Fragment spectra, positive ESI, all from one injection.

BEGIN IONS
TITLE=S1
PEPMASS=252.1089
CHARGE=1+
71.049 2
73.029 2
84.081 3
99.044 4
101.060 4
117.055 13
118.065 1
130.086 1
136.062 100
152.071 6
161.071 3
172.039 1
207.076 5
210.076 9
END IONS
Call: Deoxyadenosine, C10H13N5O3, [M+H]+, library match (level 2). SMILES Nc1ncnc2c1ncn2C1CC(O)C(CO)O1. (Nucleosides, nucleotides, and analogues > Purine nucleosides). Retention time: 22 s.
Fragment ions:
- m/z 71.049 C4H7O+
- m/z 73.029 C3H5O2+
- m/z 99.044 C5H7O2+
- m/z 117.055 C5H9O3+ (*C1CC(O)C(CO)O1)
- m/z 136.062 C5H6N5+ protonated adenine

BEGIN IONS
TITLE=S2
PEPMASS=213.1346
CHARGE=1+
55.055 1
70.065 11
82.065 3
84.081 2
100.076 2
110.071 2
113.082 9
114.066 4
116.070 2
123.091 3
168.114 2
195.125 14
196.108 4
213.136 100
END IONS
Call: The ion is C9H17N4O2+. Estimated probability 0.98. Retention time: 24 s.
Fragment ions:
- m/z 55.055 C4H7+
- m/z 70.065 C4H8N+
- m/z 82.065 C5H8N+
- m/z 84.081 C5H10N+
- m/z 100.076 C5H10NO+
- m/z 110.071 C5H8N3+
- m/z 113.082 C4H9N4+
- m/z 114.066 C4H8N3O+ (loss of C5H9NO)
- m/z 116.070 C5H10NO2+ (loss of C4H7N3)
- m/z 123.091 C7H11N2+ (loss of C2H6N2O2)
- m/z 168.114 C8H14N3O+ (loss of CH3NO)
- m/z 195.125 C9H15N4O+ (loss of H2O)
- m/z 196.108 C9H14N3O2+ (loss of NH3)
- m/z 213.136 C9H17N4O2+ precursor

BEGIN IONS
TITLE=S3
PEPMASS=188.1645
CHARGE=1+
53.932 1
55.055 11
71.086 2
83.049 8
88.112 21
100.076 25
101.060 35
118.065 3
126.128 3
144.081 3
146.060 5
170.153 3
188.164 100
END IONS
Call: Ion C10H22NO2+, likely [M+H]+ of C10H21NO2; structure open. Estimated probability 0.97. Retention time: 81 s.
Fragment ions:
- m/z 55.055 C4H7+
- m/z 71.086 C5H11+
- m/z 83.049 C5H7O+
- m/z 88.112 C5H14N+
- m/z 100.076 C5H10NO+ (loss of C5H12O)
- m/z 101.060 C5H9O2+ (loss of C5H13N)
- m/z 126.128 C8H16N+ (loss of C2H6O2)
- m/z 188.164 C10H22NO2+ precursor

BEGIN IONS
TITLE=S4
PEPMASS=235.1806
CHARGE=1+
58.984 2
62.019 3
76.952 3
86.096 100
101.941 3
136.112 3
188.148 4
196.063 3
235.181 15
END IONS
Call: Ion C14H23N2O+, likely [M+H]+ of C14H22N2O; structure open. Estimated probability 0.97. Retention time: 139 s.
Fragment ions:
- m/z 86.096 C5H12N+
- m/z 235.181 C14H23N2O+ precursor

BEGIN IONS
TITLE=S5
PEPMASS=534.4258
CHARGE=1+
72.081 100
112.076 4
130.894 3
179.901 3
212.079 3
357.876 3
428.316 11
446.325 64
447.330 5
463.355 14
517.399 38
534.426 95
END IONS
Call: The ion is C31H56N3O4+. Likely class: Steroids and steroid derivatives. Estimated probability 1.00. Retention time: 206 s.
Fragment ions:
- m/z 72.081 C4H10N+
- m/z 446.325 C27H44NO4+ (loss of C4H12N2)
- m/z 517.399 C31H53N2O4+ (loss of NH3)
- m/z 534.426 C31H56N3O4+ precursor

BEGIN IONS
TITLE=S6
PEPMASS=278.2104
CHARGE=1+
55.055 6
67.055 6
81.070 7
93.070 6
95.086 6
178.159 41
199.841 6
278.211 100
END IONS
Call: The ion is C17H28NO2+. Estimated probability 0.96. Retention time: 210 s.
Fragment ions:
- m/z 55.055 C4H7+
- m/z 67.055 C5H7+
- m/z 81.070 C6H9+
- m/z 93.070 C7H9+
- m/z 95.086 C7H11+
- m/z 178.159 C12H20N+
- m/z 278.211 C17H28NO2+ precursor
Possible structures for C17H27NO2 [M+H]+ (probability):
- CC(C)(C)OC(=O)N1C2C=C(CC3CCC3)CC1CC2 0.11
- none of these 0.89

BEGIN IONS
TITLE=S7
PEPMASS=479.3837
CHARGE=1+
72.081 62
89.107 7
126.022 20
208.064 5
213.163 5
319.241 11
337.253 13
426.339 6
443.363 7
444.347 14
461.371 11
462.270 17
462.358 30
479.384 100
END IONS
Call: Ion C28H51N2O4+, likely [M+H]+ of C28H50N2O4; structure open. Likely class: Steroids and steroid derivatives. Estimated probability 0.93. Retention time: 218 s.
Fragment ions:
- m/z 72.081 C4H10N+
- m/z 89.107 C4H13N2+
- m/z 213.163 C16H21+
- m/z 443.363 C28H47N2O2+ (loss of 2 H2O)
- m/z 444.347 C28H46NO3+ (loss of H2O + NH3)
- m/z 462.358 C28H48NO4+ (loss of NH3)
- m/z 479.384 C28H51N2O4+ precursor
Possible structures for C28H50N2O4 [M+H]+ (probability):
- CC(CCC(=O)NCCCCN)C1CCC2C3C(O)C(O)C4CC(O)CCC4(C)C3CCC12C (in silico) 0.17
- Putrescine-CA, CC(CCC(=O)NCCCCN)C1CCC2C3C(O)CC4CC(O)CCC4(C)C3CC(O)C12C 0.04
- none of these 0.79

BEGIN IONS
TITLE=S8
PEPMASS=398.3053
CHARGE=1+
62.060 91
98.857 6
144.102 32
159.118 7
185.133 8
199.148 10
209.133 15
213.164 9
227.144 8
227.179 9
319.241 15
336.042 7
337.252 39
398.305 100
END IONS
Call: The ion is C26H40NO2+. Likely class: Steroids and steroid derivatives. Estimated probability 0.90. Retention time: 237 s.
Fragment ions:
- m/z 62.060 C2H8NO+
- m/z 144.102 C7H14NO2+
- m/z 185.133 C14H17+
- m/z 199.148 C15H19+
- m/z 209.133 C16H17+
- m/z 213.164 C16H21+
- m/z 227.144 C16H19O+
- m/z 227.179 C17H23+
- m/z 337.252 C24H33O+ (loss of C2H7NO)
- m/z 398.305 C26H40NO2+ precursor

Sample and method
Organism: Mus musculus
Instrument: Q Exactive
Social defeat: SD
Latitude and longitude as deposited: 40.10 N, 107.25 W
Treatment: heat-killed Mycobacterium vaccae immunization (vs vehicle)
Time: day 62
Strain: C57BL/6N
Material: feces
Setting: normal light:dark cycle
Method: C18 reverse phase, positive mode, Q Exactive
Study: ONR Primary - Stool
